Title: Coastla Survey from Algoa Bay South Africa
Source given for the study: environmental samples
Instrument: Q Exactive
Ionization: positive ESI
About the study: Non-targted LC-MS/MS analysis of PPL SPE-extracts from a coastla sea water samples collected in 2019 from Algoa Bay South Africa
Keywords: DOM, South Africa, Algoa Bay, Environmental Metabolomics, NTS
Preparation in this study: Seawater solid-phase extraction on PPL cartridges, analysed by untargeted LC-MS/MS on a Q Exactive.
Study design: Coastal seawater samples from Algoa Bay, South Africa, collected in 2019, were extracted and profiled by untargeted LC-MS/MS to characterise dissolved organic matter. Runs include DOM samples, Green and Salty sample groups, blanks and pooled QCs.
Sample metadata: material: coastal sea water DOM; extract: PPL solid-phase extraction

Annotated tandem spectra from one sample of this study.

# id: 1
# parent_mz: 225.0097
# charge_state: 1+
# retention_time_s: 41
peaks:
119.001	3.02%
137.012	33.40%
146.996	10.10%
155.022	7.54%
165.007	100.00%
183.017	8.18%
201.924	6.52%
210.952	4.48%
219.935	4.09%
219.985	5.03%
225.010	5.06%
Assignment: Tentative composition C7H10KN2O2S+.
Annotated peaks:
  225.010 = C7H10KN2O2S+ precursor
  165.007 = C5H6KN2O2+ (loss of C2H4S)
  155.022 = C4H8KN2O2+ (loss of C3H2S)
  146.996 = C5H4KN2O+ (loss of C2H6OS)
  137.012 = C4H6KN2O+ (loss of C3H4OS)

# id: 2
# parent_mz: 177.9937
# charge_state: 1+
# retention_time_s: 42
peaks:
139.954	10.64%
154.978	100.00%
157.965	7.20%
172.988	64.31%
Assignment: Not annotated.

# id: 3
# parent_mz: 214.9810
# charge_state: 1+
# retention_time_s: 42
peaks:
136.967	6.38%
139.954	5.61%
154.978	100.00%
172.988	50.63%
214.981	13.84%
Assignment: Not annotated.

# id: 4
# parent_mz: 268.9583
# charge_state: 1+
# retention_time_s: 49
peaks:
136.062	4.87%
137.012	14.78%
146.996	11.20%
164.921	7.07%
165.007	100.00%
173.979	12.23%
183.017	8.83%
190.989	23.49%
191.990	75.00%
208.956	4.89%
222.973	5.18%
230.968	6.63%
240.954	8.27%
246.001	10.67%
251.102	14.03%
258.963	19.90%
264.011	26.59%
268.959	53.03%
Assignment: Unknown.

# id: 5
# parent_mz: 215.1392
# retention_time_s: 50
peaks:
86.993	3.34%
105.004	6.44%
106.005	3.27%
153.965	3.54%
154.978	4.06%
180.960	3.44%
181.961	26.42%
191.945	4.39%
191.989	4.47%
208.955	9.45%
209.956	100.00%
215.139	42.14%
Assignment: Unknown.

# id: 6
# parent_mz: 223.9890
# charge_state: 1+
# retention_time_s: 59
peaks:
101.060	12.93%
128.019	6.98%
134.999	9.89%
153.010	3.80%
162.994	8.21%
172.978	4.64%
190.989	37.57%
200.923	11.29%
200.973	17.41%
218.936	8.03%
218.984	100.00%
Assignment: Unassigned.

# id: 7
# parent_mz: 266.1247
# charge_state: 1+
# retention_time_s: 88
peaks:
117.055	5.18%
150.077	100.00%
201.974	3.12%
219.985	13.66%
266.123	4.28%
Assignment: Ion C11H16N5O3+, likely [M+H]+ of C11H15N5O3; structure open.
Annotated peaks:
  266.123 = C11H16N5O3+ precursor
  150.077 = C6H8N5+
  117.055 = C5H9O3+
Ranked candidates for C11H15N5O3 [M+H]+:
  0.22 N6-Methyl-deoxyadenosine, CNc1ncnc2c1ncn2C1CC(O)C(CO)O1
  0.78 other

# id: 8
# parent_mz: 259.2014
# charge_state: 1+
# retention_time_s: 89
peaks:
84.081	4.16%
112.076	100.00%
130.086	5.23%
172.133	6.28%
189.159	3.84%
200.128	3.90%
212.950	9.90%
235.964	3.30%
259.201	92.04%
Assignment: Composition C13H27N2O3+; not identified further.
Annotated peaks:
  259.201 = C13H27N2O3+ precursor
  172.133 = C9H18NO2+ (loss of C4H9NO)
  130.086 = C6H12NO2+
  112.076 = C6H10NO+
  84.081 = C5H10N+

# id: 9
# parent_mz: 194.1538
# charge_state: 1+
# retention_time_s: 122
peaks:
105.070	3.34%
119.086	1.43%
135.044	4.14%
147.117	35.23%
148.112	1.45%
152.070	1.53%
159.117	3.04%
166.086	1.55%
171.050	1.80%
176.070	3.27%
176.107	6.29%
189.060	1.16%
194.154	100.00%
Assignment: Composition C12H20NO+; not identified further.
Annotated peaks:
  194.154 = C12H20NO+ precursor
  148.112 = C10H14N+ (loss of C2H6O)
  147.117 = C11H15+ (loss of CH5NO)
  119.086 = C9H11+ (loss of C3H9NO)
  105.070 = C8H9+ (loss of C4H11NO)

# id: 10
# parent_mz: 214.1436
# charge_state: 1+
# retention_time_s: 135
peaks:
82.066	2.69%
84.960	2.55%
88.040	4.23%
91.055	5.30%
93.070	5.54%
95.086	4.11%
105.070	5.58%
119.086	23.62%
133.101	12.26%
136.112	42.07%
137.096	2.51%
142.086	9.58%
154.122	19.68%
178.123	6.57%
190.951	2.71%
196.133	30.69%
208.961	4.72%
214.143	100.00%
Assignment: Composition C11H20NO3+; not identified further.
Annotated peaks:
  214.143 = C11H20NO3+ precursor
  196.133 = C11H18NO2+ (loss of H2O)
  178.123 = C11H16NO+ (loss of 2 H2O)
  154.122 = C9H16NO+ (loss of C2H4O2)
  142.086 = C7H12NO2+ (loss of C4H8O)
  137.096 = C9H13O+ (loss of C2H7NO2)
  136.112 = C9H14N+ (loss of C2H6O3)
  119.086 = C9H11+ (loss of C2H9NO3)
  105.070 = C8H9+
  95.086 = C7H11+
  93.070 = C7H9+
  91.055 = C7H7+
  88.040 = C3H6NO2+
  82.066 = C5H8N+

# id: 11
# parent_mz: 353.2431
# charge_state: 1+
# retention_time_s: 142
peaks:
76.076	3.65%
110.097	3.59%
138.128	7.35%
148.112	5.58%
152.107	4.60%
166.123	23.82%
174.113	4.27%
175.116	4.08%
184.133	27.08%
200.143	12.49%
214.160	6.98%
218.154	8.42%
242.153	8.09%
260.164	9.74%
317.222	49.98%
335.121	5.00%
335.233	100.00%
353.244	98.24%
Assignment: Ion C19H33N2O4+, likely [M+H]+ of C19H32N2O4; structure open.
Annotated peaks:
  353.244 = C19H33N2O4+ precursor
  335.233 = C19H31N2O3+ (loss of H2O)
  317.222 = C19H29N2O2+ (loss of 2 H2O)
  260.164 = C16H22NO2+ (loss of C3H11NO2)
  218.154 = C14H20NO+
  184.133 = C10H18NO2+
  174.113 = C8H16NO3+
  166.123 = C10H16NO+
  152.107 = C9H14NO+
  148.112 = C10H14N+
  138.128 = C9H16N+

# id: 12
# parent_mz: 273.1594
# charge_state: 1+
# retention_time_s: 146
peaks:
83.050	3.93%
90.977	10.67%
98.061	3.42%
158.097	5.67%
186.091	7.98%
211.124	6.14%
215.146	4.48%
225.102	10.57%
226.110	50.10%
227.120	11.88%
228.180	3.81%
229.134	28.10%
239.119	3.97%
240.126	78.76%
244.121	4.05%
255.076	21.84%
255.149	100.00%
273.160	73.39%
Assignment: Ion C16H21N2O2+, likely [M+H]+ of C16H20N2O2; structure open.
Annotated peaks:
  273.160 = C16H21N2O2+ precursor
  255.149 = C16H19N2O+ (loss of H2O)
  240.126 = C15H16N2O+•
  229.134 = C14H17N2O+ (loss of C2H4O)
  226.110 = C14H14N2O+•
  225.102 = C14H13N2O+ (loss of C2H8O)
  211.124 = C14H15N2+ (loss of C2H6O2)
  186.091 = C12H12NO+ (loss of C4H9NO)
  158.097 = C11H12N+
